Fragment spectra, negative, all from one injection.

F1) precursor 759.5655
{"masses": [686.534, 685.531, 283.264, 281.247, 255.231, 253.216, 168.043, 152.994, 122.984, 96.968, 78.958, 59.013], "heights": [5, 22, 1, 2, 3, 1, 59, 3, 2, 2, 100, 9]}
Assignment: C41H80N2O8P-; most likely C39H77N2O6P as [M+CH3COO]-. No structure assigned. Estimated probability 0.99.
Peak formulas, by exact mass: 59.013 = C2H3O2-; 78.958 = O3P-; 168.043 = C4H11NO4P-

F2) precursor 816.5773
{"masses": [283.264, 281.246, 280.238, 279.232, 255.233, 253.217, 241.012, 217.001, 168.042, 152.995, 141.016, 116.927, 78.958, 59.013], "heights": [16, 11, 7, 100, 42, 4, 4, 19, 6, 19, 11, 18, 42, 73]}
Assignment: Ion formula C44H83NO10P-; adduct and structure open. Estimated probability 0.98.
Peak formulas, by exact mass: 59.013 = C2H3O2-; 78.958 = O3P-; 168.042 = C4H11NO4P-; 279.232 = C18H31O2-; 281.246 = C18H33O2-

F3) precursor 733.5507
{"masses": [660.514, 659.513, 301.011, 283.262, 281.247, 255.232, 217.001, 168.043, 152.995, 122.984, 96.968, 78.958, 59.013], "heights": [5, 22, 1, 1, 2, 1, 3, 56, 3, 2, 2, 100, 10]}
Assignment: Lipid SM 32:1;O2 (C37H75N2O6P, [M+CH3COO]-); chains and positions are not fixed. Estimated probability 0.97.
Peak formulas, by exact mass: 59.013 = C2H3O2-; 78.958 = O3P-; 168.043 = C4H11NO4P-

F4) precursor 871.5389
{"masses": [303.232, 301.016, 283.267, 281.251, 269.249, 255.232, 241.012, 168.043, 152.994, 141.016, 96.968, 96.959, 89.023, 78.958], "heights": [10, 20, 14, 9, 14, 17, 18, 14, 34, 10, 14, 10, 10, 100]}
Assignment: C46H80O13P-; most likely C46H81O13P as [M-H]-. No structure assigned. Estimated probability 0.92.
Peak formulas, by exact mass: 78.958 = O3P-; 89.023 = C3H5O3-; 96.968 = H2O4P-; 255.232 = C16H31O2-; 301.016 = C4H14O13P-; 303.232 = C20H31O2-

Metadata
Source given for the study: Rattus norvegicus
MS platform: Thermo Q Exactive HF-X Orbitrap
Preparation in this study: Cells washed with PBS, quenched in methanol, extracted with methanol:water 4:1 by freeze-thaw, reconstituted in methanol:water 7:3. HSS T3 reversed-phase UPLC, Q Exactive HF-X, positive and negative ESI, full scan m/z 75-1000 with data-dependent MS2.
This injection: method: negative ion mode, reversed phase HSS T3; material: Rat H9C2 cell line; chromatography: Reversed phase; ACQUITY UPLC HSS T3 (100 x 2.1mm,1.8um)
Dataset: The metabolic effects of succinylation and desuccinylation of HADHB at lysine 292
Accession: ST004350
